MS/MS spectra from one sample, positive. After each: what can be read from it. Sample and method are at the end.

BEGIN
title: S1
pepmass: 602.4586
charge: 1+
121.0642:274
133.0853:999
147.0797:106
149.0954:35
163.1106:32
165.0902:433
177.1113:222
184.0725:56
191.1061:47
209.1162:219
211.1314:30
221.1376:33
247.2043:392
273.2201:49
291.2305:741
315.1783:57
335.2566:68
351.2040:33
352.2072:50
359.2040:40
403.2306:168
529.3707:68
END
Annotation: C33H64NO8+; most likely C33H60O8 as [M+NH4]+. No structure assigned. Likely class: Phenol ethers. Retention time: 1182 s.
Peak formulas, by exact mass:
- 529.3707 = C29H53O8+ (loss of C4H11N)
- 403.2306 = C20H35O8+ (loss of C13H29N)
- 315.1783 = C16H27O6+
- 291.2305 = C19H31O2+
- 273.2201 = C19H29O+
- 247.2043 = C17H27O+
- 209.1162 = C12H17O3+
- 191.1061 = C12H15O2+
- 165.0902 = C10H13O2+
- 147.0797 = C10H11O+
- 121.0642 = C8H9O+

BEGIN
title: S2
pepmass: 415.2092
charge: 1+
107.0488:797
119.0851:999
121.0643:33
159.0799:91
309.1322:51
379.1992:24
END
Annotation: Composition C24H31O6+; not identified further. Retention time: 1173 s.
Peak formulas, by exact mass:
- 309.1322 = C16H21O6+ (loss of C8H10)
- 159.0799 = C11H11O+
- 119.0851 = C9H11+
- 107.0488 = C7H7O+

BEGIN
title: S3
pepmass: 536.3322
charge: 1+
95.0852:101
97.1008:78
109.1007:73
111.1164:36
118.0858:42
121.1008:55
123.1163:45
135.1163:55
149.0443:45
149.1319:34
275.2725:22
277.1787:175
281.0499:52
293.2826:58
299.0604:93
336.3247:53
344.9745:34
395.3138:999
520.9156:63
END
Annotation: Composition C26H51NO8P+; not identified further. Likely class: Glycerophospholipids. Retention time: 1322 s.
Peak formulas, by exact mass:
- 395.3138 = C24H43O4+ (loss of C2H8NO4P)
- 336.3247 = C22H42NO+
- 293.2826 = C20H37O+
- 277.1787 = C17H25O3+
- 149.0443 = C5H9O5+
- 135.1163 = C10H15+
- 123.1163 = C9H15+
- 121.1008 = C9H13+
- 118.0858 = C5H12NO2+
- 109.1007 = C8H13+
- 97.1008 = C7H13+
- 95.0852 = C7H11+

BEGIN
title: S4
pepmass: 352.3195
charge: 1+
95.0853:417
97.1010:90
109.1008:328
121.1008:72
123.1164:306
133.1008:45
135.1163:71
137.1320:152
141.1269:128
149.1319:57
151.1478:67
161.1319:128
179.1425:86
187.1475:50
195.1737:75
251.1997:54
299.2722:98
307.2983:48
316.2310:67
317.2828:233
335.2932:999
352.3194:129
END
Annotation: Composition C22H42NO2+; not identified further. Retention time: 1122 s.
Peak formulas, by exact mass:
- 352.3194 = precursor
- 335.2932 = C22H39O2+ (loss of NH3)
- 317.2828 = C22H37O+ (loss of H2O + NH3)
- 307.2983 = C21H39O+ (loss of CH3NO)
- 299.2722 = C22H35+ (loss of 2 H2O + NH3)
- 251.1997 = C16H27O2+ (loss of C6H15N)
- 195.1737 = C13H23O+ (loss of C9H19NO)
- 187.1475 = C14H19+ (loss of C8H23NO2)
- 179.1425 = C12H19O+ (loss of C10H23NO)
- 161.1319 = C12H17+ (loss of C10H25NO2)
- 151.1478 = C11H19+
- 149.1319 = C11H17+
- 141.1269 = C9H17O+
- 137.1320 = C10H17+
- 135.1163 = C10H15+
- 133.1008 = C10H13+
- 123.1164 = C9H15+
- 121.1008 = C9H13+
- 109.1008 = C8H13+
- 97.1010 = C7H13+
- 95.0853 = C7H11+

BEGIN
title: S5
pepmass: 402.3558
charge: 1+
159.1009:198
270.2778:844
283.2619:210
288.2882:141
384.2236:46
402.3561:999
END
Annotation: Tentative composition C23H48NO4+. Retention time: 1385 s.
Peak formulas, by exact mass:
- 402.3561 = precursor
- 288.2882 = C17H38NO2+ (loss of C6H10O2)
- 283.2619 = C18H35O2+ (loss of C5H13NO2)
- 270.2778 = C17H36NO+ (loss of C6H12O3)
- 159.1009 = C8H15O3+

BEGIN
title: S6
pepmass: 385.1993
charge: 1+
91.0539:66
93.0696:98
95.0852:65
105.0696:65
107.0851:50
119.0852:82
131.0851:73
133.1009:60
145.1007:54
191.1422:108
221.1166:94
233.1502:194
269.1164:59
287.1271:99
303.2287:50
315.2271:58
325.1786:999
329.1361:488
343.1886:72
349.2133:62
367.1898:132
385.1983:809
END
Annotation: Composition C23H29O5+; not identified further. Retention time: 1351 s.
Peak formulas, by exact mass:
- 385.1983 = precursor
- 367.1898 = C23H27O4+ (loss of H2O)
- 343.1886 = C21H27O4+ (loss of C2H2O)
- 329.1361 = C19H21O5+ (loss of C4H8)
- 325.1786 = C21H25O3+ (loss of C2H4O2)
- 287.1271 = C17H19O4+ (loss of C6H10O)
- 269.1164 = C17H17O3+ (loss of C6H12O2)
- 221.1166 = C13H17O3+ (loss of C10H12O2)
- 191.1422 = C13H19O+ (loss of C10H10O4)
- 145.1007 = C11H13+
- 133.1009 = C10H13+
- 131.0851 = C10H11+
- 119.0852 = C9H11+
- 107.0851 = C8H11+
- 105.0696 = C8H9+
- 95.0852 = C7H11+
- 93.0696 = C7H9+
- 91.0539 = C7H7+

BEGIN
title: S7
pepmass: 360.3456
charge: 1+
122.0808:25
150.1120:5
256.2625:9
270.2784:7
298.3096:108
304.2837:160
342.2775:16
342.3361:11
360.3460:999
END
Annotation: Composition C21H46NO3+; not identified further. Retention time: 1258 s.
Peak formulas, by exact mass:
- 360.3460 = precursor
- 342.3361 = C21H44NO2+ (loss of H2O)
- 304.2837 = C17H38NO3+ (loss of C4H8)
- 298.3096 = C19H40NO+ (loss of C2H6O2)
- 270.2784 = C17H36NO+ (loss of C4H10O2)
- 256.2625 = C16H34NO+ (loss of C5H12O2)
- 122.0808 = C4H12NO3+
Ranked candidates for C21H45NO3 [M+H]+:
- CCCCCCCCCCCCCCCCC[N+]([O-])(CCO)CCO (in silico), p=12%
- other, p=88%

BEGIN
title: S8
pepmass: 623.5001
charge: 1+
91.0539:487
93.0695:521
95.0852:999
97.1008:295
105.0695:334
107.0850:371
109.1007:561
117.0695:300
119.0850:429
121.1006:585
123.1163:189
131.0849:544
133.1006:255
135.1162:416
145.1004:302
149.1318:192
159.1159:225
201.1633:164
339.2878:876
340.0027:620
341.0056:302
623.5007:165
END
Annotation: C41H67O4+; most likely C41H68O5 as [M+H-H2O]+. No structure assigned. Likely class: Glycerolipids. Retention time: 1411 s.
Peak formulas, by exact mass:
- 623.5007 = precursor
- 339.2878 = C21H39O3+
- 201.1633 = C15H21+
- 159.1159 = C12H15+
- 149.1318 = C11H17+
- 145.1004 = C11H13+
- 135.1162 = C10H15+
- 133.1006 = C10H13+
- 131.0849 = C10H11+
- 123.1163 = C9H15+
- 121.1006 = C9H13+
- 119.0850 = C9H11+
- 117.0695 = C9H9+
- 109.1007 = C8H13+
- 107.0850 = C8H11+
- 105.0695 = C8H9+
- 97.1008 = C7H13+
- 95.0852 = C7H11+
- 93.0695 = C7H9+
- 91.0539 = C7H7+

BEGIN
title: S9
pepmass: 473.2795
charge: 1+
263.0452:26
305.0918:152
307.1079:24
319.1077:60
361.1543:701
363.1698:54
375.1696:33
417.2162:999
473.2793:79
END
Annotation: C28H42O4P+; most likely C28H41O4P as [M+H]+. No structure assigned. Retention time: 1431 s.
Peak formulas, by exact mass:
- 473.2793 = precursor
- 417.2162 = C24H34O4P+ (loss of C4H8)
- 363.1698 = C20H28O4P+ (loss of C8H14)
- 361.1543 = C20H26O4P+ (loss of C8H16)
- 319.1077 = C17H20O4P+ (loss of C11H22)
- 305.0918 = C16H18O4P+ (loss of C12H24)
Ranked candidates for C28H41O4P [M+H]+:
- CC(C)(C)c1cc2c(c(C(C)(C)C)c1)OP(=O)(O)Oc1c-2cc(C(C)(C)C)cc1C(C)(C)C, p=49%
- CCCc1cc2c(c(C(C)(C)C)c1)OP(=O)(O)Oc1c(cc(CCC)cc1C(C)(C)C)CC2, p=3%
- other, p=48%

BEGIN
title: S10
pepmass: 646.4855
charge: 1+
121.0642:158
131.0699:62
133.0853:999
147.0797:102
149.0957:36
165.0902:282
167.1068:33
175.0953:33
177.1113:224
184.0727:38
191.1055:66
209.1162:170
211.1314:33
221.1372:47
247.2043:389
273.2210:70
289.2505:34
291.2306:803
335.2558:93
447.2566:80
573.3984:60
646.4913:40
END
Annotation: C35H68NO9+; most likely C35H64O9 as [M+NH4]+. No structure assigned. Likely class: Phenol ethers. Retention time: 1149 s.
Peak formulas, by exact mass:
- 646.4913 = precursor
- 573.3984 = C31H57O9+ (loss of C4H11N)
- 447.2566 = C22H39O9+ (loss of C13H29N)
- 335.2558 = C21H35O3+
- 291.2306 = C19H31O2+
- 273.2210 = C19H29O+
- 247.2043 = C17H27O+
- 209.1162 = C12H17O3+
- 191.1055 = C12H15O2+
- 165.0902 = C10H13O2+
- 147.0797 = C10H11O+
- 131.0699 = C6H11O3+
- 121.0642 = C8H9O+
Ranked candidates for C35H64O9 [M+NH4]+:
- CCCCCCCCCc1ccc(OCCOCCOCCOCCOCCOCCOCCOCCOCCCC)cc1, p=8%
- CCCCCCCCCc1ccc(OCCOCCOCCOCCOCCOCCOCCOCCOC(C)(C)C)cc1 (in silico), p=6%
- other, p=86%

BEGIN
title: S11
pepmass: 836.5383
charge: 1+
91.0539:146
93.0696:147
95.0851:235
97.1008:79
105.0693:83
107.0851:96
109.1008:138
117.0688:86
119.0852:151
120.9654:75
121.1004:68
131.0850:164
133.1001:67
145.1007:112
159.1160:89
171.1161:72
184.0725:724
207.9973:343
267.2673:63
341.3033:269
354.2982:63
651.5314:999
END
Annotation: phosphatidylserine; PS 40:6; C46H78NO10P; [M+H]+. Sum composition; the individual chains are not resolved. Retention time: 1340 s.
Peak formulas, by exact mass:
- 354.2982 = C21H40NO3+
- 341.3033 = C21H41O3+
- 267.2673 = C18H35O+
- 171.1161 = C13H15+
- 159.1160 = C12H15+
- 145.1007 = C11H13+
- 133.1001 = C10H13+
- 131.0850 = C10H11+
- 121.1004 = C9H13+
- 119.0852 = C9H11+
- 117.0688 = C9H9+
- 109.1008 = C8H13+
- 107.0851 = C8H11+
- 105.0693 = C8H9+
- 97.1008 = C7H13+
- 95.0851 = C7H11+
- 93.0696 = C7H9+
- 91.0539 = C7H7+

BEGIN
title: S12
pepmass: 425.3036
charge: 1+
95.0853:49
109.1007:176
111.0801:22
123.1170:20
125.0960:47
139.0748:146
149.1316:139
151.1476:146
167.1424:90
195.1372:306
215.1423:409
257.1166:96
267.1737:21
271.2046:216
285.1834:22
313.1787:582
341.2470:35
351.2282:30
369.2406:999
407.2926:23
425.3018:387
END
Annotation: Composition C28H41O3+; not identified further. Retention time: 1436 s.
Peak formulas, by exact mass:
- 425.3018 = precursor
- 369.2406 = C24H33O3+ (loss of C4H8)
- 313.1787 = C20H25O3+ (loss of C8H16)
- 271.2046 = C19H27O+ (loss of C9H14O2)
- 257.1166 = C16H17O3+ (loss of C12H24)
- 215.1423 = C15H19O+
- 195.1372 = C12H19O2+
- 167.1424 = C11H19O+
- 151.1476 = C11H19+
- 149.1316 = C11H17+
- 139.0748 = C8H11O2+
- 125.0960 = C8H13O+
- 109.1007 = C8H13+
- 95.0853 = C7H11+

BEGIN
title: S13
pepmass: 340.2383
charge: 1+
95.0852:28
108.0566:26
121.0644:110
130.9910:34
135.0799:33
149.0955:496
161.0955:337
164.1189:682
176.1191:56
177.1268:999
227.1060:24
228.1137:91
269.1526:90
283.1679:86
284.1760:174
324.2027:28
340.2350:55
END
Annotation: [M]+ of 2,2`-Methylenebis(6-tert-butyl-p-cresol) (C23H32O2); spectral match. Cc1cc(Cc2cc(C)cc(C(C)(C)C)c2O)c(O)c(C(C)(C)C)c1. Retention time: 1382 s.
Peak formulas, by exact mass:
- 340.2350 = precursor
- 284.1760 = C19H24O2+•
- 283.1679 = C19H23O2+ (loss of C4H9)
- 269.1526 = C18H21O2+ (loss of C5H11)
- 227.1060 = C15H15O2+ (loss of C8H17)
- 177.1268 = C12H17O+ (loss of C11H15O)
- 164.1189 = C11H16O+•
- 161.0955 = C11H13O+ (loss of C12H19O)
- 149.0955 = C10H13O+ (loss of C13H19O)
- 135.0799 = C9H11O+
- 121.0644 = C8H9O+

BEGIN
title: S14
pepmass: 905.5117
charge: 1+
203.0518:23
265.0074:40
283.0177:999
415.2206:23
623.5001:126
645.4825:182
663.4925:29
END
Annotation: [M+Na]+ of PI 38:6, C47H79O13P. Retention time: 1445 s.
Peak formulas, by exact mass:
- 283.0177 = C6H13NaO9P+

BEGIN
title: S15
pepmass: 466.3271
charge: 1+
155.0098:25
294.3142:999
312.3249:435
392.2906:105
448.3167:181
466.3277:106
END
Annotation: C23H49NO6P+; most likely C23H48NO6P as [M+H]+. No structure assigned. Likely class: Glycerophospholipids. Retention time: 1401 s.
Peak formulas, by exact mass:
- 466.3277 = precursor
- 448.3167 = C23H47NO5P+ (loss of H2O)
- 392.2906 = C20H43NO4P+ (loss of C3H6O2)
- 312.3249 = C20H42NO+ (loss of C3H7O5P)
- 294.3142 = C20H40N+ (loss of C3H9O6P)

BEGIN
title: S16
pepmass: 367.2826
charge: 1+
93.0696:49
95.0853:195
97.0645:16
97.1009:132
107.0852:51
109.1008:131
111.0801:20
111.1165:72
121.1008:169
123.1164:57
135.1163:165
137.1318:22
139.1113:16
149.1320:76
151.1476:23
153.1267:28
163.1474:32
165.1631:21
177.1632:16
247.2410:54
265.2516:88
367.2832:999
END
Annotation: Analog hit: MG 18:1 | [M+H-H2O]+ | delta +27.9949 | +CO. 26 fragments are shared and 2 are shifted. That gives C22H39O4+. Treat the relationship as a lead only. Retention time: 1123 s.
Peak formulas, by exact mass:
- 367.2832 = precursor
- 265.2516 = C18H33O+ (loss of C4H6O3)
- 247.2410 = C18H31+ (loss of C4H8O4)
- 177.1632 = C13H21+ (loss of C9H18O4)
- 165.1631 = C12H21+
- 163.1474 = C12H19+
- 153.1267 = C10H17O+
- 151.1476 = C11H19+
- 149.1320 = C11H17+
- 139.1113 = C9H15O+
- 137.1318 = C10H17+
- 135.1163 = C10H15+
- 123.1164 = C9H15+
- 121.1008 = C9H13+
- 111.1165 = C8H15+
- 111.0801 = C7H11O+
- 109.1008 = C8H13+
- 107.0852 = C8H11+
- 97.1009 = C7H13+
- 97.0645 = C6H9O+
- 95.0853 = C7H11+
- 93.0696 = C7H9+

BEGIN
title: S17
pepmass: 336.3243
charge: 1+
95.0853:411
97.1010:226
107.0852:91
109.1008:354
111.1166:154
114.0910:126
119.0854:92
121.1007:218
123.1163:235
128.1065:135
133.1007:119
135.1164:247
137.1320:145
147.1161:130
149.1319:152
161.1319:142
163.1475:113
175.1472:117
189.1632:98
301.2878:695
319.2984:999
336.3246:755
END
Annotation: Composition C22H42NO+; not identified further. Retention time: 1275 s.
Peak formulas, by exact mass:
- 336.3246 = precursor
- 319.2984 = C22H39O+ (loss of NH3)
- 301.2878 = C22H37+ (loss of H2O + NH3)
- 175.1472 = C13H19+ (loss of C9H23NO)
- 163.1475 = C12H19+ (loss of C10H23NO)
- 161.1319 = C12H17+ (loss of C10H25NO)
- 149.1319 = C11H17+ (loss of C11H25NO)
- 147.1161 = C11H15+ (loss of C11H27NO)
- 137.1320 = C10H17+ (loss of C12H25NO)
- 135.1164 = C10H15+
- 133.1007 = C10H13+
- 128.1065 = C7H14NO+
- 123.1163 = C9H15+
- 121.1007 = C9H13+
- 119.0854 = C9H11+
- 114.0910 = C6H12NO+
- 111.1166 = C8H15+
- 109.1008 = C8H13+
- 107.0852 = C8H11+
- 97.1010 = C7H13+
- 95.0853 = C7H11+

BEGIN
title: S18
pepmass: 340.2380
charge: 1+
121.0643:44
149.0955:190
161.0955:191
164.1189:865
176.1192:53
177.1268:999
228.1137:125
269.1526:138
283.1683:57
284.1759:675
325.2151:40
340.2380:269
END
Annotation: 2,2`-Methylenebis(6-tert-butyl-p-cresol), C23H32O2, [M]+, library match (level 2). SMILES Cc1cc(Cc2cc(C)cc(C(C)(C)C)c2O)c(O)c(C(C)(C)C)c1 Regioisomers cannot be ruled out by MS2. Retention time: 1285 s.
Peak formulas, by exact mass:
- 340.2380 = precursor
- 325.2151 = C22H29O2+ (loss of CH3)
- 284.1759 = C19H24O2+•
- 283.1683 = C19H23O2+ (loss of C4H9)
- 269.1526 = C18H21O2+ (loss of C5H11)
- 228.1137 = C15H16O2+•
- 177.1268 = C12H17O+ (loss of C11H15O)
- 164.1189 = C11H16O+•
- 161.0955 = C11H13O+ (loss of C12H19O)
- 149.0955 = C10H13O+ (loss of C13H19O)
- 121.0643 = C8H9O+

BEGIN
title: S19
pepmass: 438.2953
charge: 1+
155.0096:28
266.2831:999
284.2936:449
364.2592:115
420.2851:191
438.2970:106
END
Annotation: C21H44NO6P, seen as [M+H]+: LPE O-16:1. Retention time: 1186 s.
Peak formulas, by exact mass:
- 438.2970 = precursor
- 420.2851 = C21H43NO5P+ (loss of H2O)
- 364.2592 = C18H39NO4P+ (loss of C3H6O2)
- 284.2936 = C18H38NO+ (loss of C3H7O5P)
- 266.2831 = C18H36N+ (loss of C3H9O6P)
- 155.0096 = C3H8O5P+

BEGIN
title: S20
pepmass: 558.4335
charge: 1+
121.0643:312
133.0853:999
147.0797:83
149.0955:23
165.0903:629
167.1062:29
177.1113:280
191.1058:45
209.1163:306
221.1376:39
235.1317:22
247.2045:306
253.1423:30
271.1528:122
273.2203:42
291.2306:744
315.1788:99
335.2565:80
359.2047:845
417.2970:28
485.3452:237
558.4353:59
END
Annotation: C31H60NO7+; most likely C31H56O7 as [M+NH4]+. No structure assigned. Retention time: 1214 s.
Peak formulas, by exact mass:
- 558.4353 = precursor
- 485.3452 = C27H49O7+ (loss of C4H11N)
- 359.2047 = C18H31O7+ (loss of C13H29N)
- 315.1788 = C16H27O6+
- 291.2306 = C19H31O2+
- 273.2203 = C19H29O+
- 271.1528 = C14H23O5+
- 247.2045 = C17H27O+
- 209.1163 = C12H17O3+
- 191.1058 = C12H15O2+
- 165.0903 = C10H13O2+
- 147.0797 = C10H11O+
- 121.0643 = C8H9O+

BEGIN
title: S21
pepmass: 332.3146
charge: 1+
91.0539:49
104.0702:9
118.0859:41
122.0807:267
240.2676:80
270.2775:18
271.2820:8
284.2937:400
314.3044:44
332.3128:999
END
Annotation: Tentative composition C19H42NO3+. Retention time: 1293 s.
Peak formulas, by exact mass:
- 332.3128 = precursor
- 314.3044 = C19H40NO2+ (loss of H2O)
- 284.2937 = C18H38NO+ (loss of CH4O2)
- 270.2775 = C17H36NO+ (loss of C2H6O2)
- 240.2676 = C16H34N+ (loss of C3H8O3)
- 122.0807 = C4H12NO3+
- 118.0859 = C5H12NO2+
- 91.0539 = C7H7+

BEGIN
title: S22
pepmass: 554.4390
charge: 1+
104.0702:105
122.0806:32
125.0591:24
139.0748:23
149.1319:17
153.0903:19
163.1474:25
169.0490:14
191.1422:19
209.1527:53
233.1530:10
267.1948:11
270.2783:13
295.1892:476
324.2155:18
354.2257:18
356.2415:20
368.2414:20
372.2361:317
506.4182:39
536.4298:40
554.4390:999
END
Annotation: Composition C32H60NO6+; not identified further. Retention time: 1257 s.
Peak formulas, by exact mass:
- 554.4390 = precursor
- 536.4298 = C32H58NO5+ (loss of H2O)
- 506.4182 = C31H56NO4+ (loss of CH4O2)
- 372.2361 = C19H34NO6+ (loss of C13H26)
- 368.2414 = C20H34NO5+ (loss of C12H26O)
- 356.2415 = C19H34NO5+ (loss of C13H26O)
- 295.1892 = C17H27O4+
- 209.1527 = C13H21O2+
- 191.1422 = C13H19O+
- 163.1474 = C12H19+
- 153.0903 = C9H13O2+
- 139.0748 = C8H11O2+
- 125.0591 = C7H9O2+
- 122.0806 = C4H12NO3+
- 104.0702 = C4H10NO2+

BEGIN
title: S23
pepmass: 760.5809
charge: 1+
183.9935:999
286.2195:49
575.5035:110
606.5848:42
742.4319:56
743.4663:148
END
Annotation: Composition C42H83NO8P+; not identified further. Retention time: 1216 s.

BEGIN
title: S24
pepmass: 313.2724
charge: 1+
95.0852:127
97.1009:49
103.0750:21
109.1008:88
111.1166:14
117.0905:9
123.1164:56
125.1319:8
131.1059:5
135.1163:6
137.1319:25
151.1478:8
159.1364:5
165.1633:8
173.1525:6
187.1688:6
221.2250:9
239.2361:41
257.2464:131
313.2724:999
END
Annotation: Composition C19H37O3+; not identified further. Retention time: 1306 s.
Peak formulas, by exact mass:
- 313.2724 = precursor
- 257.2464 = C16H33O2+ (loss of C3H4O)
- 239.2361 = C16H31O+ (loss of C3H6O2)
- 221.2250 = C16H29+ (loss of C3H8O3)
- 187.1688 = C11H23O2+ (loss of C8H14O)
- 173.1525 = C10H21O2+ (loss of C9H16O)
- 165.1633 = C12H21+ (loss of C7H16O3)
- 159.1364 = C9H19O2+ (loss of C10H18O)
- 151.1478 = C11H19+ (loss of C8H18O3)
- 137.1319 = C10H17+ (loss of C9H20O3)
- 135.1163 = C10H15+ (loss of C9H22O3)
- 131.1059 = C7H15O2+ (loss of C12H22O)
- 125.1319 = C9H17+ (loss of C10H20O3)
- 123.1164 = C9H15+ (loss of C10H22O3)
- 117.0905 = C6H13O2+ (loss of C13H24O)
- 111.1166 = C8H15+
- 109.1008 = C8H13+
- 103.0750 = C5H11O2+
- 97.1009 = C7H13+
- 95.0852 = C7H11+

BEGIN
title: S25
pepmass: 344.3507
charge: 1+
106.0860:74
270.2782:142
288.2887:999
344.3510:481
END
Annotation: Composition C21H46NO2+; not identified further. Retention time: 1368 s.
Peak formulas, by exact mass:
- 344.3510 = precursor
- 288.2887 = C17H38NO2+ (loss of C4H8)
- 270.2782 = C17H36NO+ (loss of C4H10O)

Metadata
Sample origin: Homo sapiens
Mass spectrometer: LTQ Orbitrap Velos
Preparation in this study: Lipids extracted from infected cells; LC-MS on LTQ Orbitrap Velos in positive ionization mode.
This injection: dose: MOI 5; material: cells; strain: 2B4; time: 60 h post-infection; method: lipidomics, positive ionization, LTQ Orbitrap Velos; treatment: icSARS-CoV delta ORF6 mutant infection
Dataset: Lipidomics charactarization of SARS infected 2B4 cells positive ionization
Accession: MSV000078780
